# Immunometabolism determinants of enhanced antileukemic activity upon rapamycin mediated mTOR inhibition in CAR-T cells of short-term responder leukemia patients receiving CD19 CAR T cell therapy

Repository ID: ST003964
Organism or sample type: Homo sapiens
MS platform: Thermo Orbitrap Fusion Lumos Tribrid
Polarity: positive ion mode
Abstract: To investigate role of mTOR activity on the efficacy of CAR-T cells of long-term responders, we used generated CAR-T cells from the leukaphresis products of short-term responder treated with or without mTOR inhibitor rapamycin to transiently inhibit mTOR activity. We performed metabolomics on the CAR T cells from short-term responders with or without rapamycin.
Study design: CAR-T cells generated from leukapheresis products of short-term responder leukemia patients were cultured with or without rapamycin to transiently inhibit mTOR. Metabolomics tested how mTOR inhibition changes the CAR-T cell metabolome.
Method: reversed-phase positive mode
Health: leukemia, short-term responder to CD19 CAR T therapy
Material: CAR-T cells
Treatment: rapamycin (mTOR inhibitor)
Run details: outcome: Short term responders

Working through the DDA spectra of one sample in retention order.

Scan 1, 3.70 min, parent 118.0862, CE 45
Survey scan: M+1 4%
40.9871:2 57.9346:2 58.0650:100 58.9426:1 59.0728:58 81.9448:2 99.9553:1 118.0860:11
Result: Composition C5H12NO2+; not identified further. Class: Carboxylic acids and derivatives. Estimated probability 1.00.
Annotated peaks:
- 58.0650 C3H8N+ (loss of C2H4O2)
- 118.0860 C5H12NO2+ (precursor)

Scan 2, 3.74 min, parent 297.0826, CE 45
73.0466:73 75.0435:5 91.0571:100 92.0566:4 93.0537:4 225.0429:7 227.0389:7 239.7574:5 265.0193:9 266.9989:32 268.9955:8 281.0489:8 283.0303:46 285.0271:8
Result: No confident match or formula.

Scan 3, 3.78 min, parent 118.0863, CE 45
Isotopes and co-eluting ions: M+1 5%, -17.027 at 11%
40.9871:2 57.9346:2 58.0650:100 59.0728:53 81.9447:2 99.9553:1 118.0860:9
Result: Composition C5H12NO2+; not identified further. Class: Carboxylic acids and derivatives. Estimated probability 1.00.
Annotated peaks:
- 58.0650 C3H8N+ (loss of C2H4O2)
- 118.0860 C5H12NO2+ (precursor)

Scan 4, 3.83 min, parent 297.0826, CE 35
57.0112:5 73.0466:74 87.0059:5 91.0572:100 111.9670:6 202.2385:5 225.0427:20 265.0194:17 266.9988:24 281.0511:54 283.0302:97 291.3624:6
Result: No annotation.

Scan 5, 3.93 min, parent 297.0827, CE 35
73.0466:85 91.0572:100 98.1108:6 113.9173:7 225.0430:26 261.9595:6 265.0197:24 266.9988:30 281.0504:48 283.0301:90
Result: Unassigned.

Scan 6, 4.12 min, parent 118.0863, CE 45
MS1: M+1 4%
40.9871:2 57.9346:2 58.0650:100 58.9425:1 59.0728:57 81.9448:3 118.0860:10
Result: Composition C5H12NO2+; not identified further. Class: Carboxylic acids and derivatives. Estimated probability 1.00.
Annotated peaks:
- 58.0650 C3H8N+ (loss of C2H4O2)
- 118.0860 C5H12NO2+ (precursor)

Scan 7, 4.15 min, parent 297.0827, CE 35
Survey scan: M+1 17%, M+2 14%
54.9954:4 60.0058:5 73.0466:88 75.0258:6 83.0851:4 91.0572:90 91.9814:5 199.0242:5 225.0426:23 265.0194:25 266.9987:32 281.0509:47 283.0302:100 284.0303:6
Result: No annotation.

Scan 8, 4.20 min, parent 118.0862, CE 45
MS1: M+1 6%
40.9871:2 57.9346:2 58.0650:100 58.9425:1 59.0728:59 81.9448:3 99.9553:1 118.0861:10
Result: Composition C5H12NO2+; not identified further. Class: Carboxylic acids and derivatives. Estimated probability 1.00.
Annotated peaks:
- 58.0650 C3H8N+ (loss of C2H4O2)
- 118.0861 C5H12NO2+ (precursor)

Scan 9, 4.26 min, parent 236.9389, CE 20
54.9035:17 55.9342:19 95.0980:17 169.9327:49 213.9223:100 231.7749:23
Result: Unassigned.

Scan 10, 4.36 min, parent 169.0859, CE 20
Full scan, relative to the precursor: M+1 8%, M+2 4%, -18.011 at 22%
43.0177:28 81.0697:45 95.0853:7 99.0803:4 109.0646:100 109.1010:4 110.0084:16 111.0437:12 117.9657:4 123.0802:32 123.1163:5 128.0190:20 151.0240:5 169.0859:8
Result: Likely formula C9H12O3 ([M+H]+, ion C9H13O3+). Estimated probability 0.82.
Possible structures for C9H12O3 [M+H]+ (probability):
- 3-methyl-2-(3-oxobutyl)-2H-furan-5-one, CC(=O)CCC1OC(=O)C=C1C: 0.27
- 3,5-dimethyl-5-(2-oxopropyl)furan-2-one, CC(=O)CC1(C)C=C(C)C(=O)O1: 0.14
- CC(=O)CCC1=C(C)COC1=O (in silico): 0.05
- other: 0.54
Annotated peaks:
- 43.0177 C2H3O+
- 81.0697 C6H9+ (loss of C3H4O3)
- 95.0853 C7H11+ (loss of C2H2O3)
- 99.0803 C6H11O+ (loss of C3H2O2)
- 109.0646 C7H9O+ (loss of C2H4O2)
- 111.0437 C6H7O2+ (loss of C3H6O)
- 123.0802 C8H11O+ (loss of CH2O2)
- 169.0859 C9H13O3+ (precursor)

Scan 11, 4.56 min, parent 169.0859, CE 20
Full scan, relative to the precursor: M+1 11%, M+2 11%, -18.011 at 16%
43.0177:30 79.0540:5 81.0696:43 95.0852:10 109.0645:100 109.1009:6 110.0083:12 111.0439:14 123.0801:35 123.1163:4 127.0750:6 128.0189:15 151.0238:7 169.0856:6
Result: Likely formula C9H12O3 ([M+H]+, ion C9H13O3+). Estimated probability 0.83.
Possible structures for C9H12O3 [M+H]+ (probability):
- 3-methyl-2-(3-oxobutyl)-2H-furan-5-one, CC(=O)CCC1OC(=O)C=C1C: 0.27
- 3,5-dimethyl-5-(2-oxopropyl)furan-2-one, CC(=O)CC1(C)C=C(C)C(=O)O1: 0.14
- CC(=O)CCC1=C(C)COC1=O (in silico): 0.05
- other: 0.54
Annotated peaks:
- 43.0177 C2H3O+
- 79.0540 C6H7+ (loss of C3H6O3)
- 81.0696 C6H9+ (loss of C3H4O3)
- 95.0852 C7H11+ (loss of C2H2O3)
- 109.0645 C7H9O+ (loss of C2H4O2)
- 111.0439 C6H7O2+ (loss of C3H6O)
- 123.0801 C8H11O+ (loss of CH2O2)
- 127.0750 C7H11O2+ (loss of C2H2O)
- 169.0856 C9H13O3+ (precursor)

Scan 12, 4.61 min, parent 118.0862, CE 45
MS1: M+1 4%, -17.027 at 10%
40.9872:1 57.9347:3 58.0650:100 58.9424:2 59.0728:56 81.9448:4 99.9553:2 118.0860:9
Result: Composition C5H12NO2+; not identified further. Class: Carboxylic acids and derivatives. Estimated probability 1.00.
Annotated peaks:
- 58.0650 C3H8N+ (loss of C2H4O2)
- 118.0860 C5H12NO2+ (precursor)

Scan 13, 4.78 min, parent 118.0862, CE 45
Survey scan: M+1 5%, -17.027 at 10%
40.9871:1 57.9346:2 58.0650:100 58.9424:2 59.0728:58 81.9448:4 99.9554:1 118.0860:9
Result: Composition C5H12NO2+; not identified further. Class: Carboxylic acids and derivatives. Estimated probability 1.00.
Annotated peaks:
- 58.0650 C3H8N+ (loss of C2H4O2)
- 118.0860 C5H12NO2+ (precursor)

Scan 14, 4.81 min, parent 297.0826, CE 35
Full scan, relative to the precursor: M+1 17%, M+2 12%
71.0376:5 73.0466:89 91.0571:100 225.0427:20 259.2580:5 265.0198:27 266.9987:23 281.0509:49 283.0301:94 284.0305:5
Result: Unassigned.

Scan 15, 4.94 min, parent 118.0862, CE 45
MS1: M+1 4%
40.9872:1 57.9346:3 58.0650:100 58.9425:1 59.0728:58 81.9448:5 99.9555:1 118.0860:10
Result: Composition C5H12NO2+; not identified further. Class: Carboxylic acids and derivatives. Estimated probability 1.00.
Annotated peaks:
- 58.0650 C3H8N+ (loss of C2H4O2)
- 118.0860 C5H12NO2+ (precursor)

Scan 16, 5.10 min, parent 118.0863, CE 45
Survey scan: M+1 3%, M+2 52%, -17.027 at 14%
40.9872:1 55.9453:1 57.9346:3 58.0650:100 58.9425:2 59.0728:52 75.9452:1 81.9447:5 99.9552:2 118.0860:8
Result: Composition C5H12NO2+; not identified further. Class: Carboxylic acids and derivatives. Estimated probability 1.00.
Annotated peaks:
- 58.0650 C3H8N+ (loss of C2H4O2)
- 118.0860 C5H12NO2+ (precursor)

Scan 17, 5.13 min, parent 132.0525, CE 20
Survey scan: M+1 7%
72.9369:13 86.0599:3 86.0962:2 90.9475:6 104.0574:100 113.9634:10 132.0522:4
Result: Not annotated.

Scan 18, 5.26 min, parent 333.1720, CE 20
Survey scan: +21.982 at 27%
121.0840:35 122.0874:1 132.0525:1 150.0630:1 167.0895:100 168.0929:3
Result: Unassigned.

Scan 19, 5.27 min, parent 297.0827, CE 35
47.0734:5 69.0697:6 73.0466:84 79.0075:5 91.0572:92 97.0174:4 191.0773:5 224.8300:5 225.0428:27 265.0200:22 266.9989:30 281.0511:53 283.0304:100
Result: Unknown.

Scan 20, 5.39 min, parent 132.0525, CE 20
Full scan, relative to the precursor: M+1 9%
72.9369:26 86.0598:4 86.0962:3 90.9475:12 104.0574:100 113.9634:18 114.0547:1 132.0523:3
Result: Not annotated.

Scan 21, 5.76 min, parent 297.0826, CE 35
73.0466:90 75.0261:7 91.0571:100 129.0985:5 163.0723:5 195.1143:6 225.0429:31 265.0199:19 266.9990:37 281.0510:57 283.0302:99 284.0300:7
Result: Unassigned.

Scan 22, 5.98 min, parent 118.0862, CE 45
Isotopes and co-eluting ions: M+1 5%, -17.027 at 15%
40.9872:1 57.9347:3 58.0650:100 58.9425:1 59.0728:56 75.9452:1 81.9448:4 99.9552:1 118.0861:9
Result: Composition C5H12NO2+; not identified further. Class: Carboxylic acids and derivatives. Estimated probability 1.00.
Annotated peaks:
- 58.0650 C3H8N+ (loss of C2H4O2)
- 118.0861 C5H12NO2+ (precursor)

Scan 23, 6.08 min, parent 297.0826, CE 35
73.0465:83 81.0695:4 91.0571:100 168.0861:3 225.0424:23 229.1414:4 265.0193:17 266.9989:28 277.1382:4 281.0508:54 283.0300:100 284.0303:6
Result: Unknown.

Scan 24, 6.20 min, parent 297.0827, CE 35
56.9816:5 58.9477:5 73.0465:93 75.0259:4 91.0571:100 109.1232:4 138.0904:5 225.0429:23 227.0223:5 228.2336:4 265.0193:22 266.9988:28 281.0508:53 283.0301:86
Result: No confident match or formula.

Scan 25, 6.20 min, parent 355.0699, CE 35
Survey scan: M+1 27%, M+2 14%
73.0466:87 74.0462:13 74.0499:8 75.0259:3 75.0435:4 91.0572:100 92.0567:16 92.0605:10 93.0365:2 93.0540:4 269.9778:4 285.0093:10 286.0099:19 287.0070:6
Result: No annotation.

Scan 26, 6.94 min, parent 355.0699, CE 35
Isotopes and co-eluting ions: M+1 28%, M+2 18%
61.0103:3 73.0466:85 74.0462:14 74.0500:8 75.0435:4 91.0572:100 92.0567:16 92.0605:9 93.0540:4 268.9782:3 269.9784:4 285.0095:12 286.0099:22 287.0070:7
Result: No annotation.

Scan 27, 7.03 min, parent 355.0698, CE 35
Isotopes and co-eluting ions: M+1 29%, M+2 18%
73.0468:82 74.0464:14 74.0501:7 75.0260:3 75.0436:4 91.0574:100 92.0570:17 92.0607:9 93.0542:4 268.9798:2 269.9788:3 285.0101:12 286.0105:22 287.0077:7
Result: No annotation.

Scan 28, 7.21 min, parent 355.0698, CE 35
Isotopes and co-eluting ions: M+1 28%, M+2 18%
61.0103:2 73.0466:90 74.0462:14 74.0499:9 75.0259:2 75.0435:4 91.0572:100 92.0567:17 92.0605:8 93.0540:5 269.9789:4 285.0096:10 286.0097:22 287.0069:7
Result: No annotation.

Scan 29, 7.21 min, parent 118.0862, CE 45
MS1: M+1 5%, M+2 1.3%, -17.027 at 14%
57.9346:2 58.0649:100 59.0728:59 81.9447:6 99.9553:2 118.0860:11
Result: Composition C5H12NO2+; not identified further. Class: Carboxylic acids and derivatives. Estimated probability 1.00.
Annotated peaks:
- 58.0649 C3H8N+ (loss of C2H4O2)
- 118.0860 C5H12NO2+ (precursor)

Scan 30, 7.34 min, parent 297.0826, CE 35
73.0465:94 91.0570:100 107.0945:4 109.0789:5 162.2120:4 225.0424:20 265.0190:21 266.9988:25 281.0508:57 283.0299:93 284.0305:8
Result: Unassigned.

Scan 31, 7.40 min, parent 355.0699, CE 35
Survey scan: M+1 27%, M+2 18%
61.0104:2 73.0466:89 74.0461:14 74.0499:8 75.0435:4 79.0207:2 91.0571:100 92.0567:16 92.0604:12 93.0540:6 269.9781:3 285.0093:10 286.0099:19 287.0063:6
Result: Unassigned.

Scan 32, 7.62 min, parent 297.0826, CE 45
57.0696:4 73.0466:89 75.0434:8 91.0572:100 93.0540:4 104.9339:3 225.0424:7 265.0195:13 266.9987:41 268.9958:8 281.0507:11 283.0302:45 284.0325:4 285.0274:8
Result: Not annotated.

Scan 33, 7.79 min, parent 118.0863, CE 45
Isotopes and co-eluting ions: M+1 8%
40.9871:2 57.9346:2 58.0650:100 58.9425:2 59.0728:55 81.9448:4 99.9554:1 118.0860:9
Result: Composition C5H12NO2+; not identified further. Class: Carboxylic acids and derivatives. Estimated probability 1.00.
Annotated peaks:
- 58.0650 C3H8N+ (loss of C2H4O2)
- 118.0860 C5H12NO2+ (precursor)
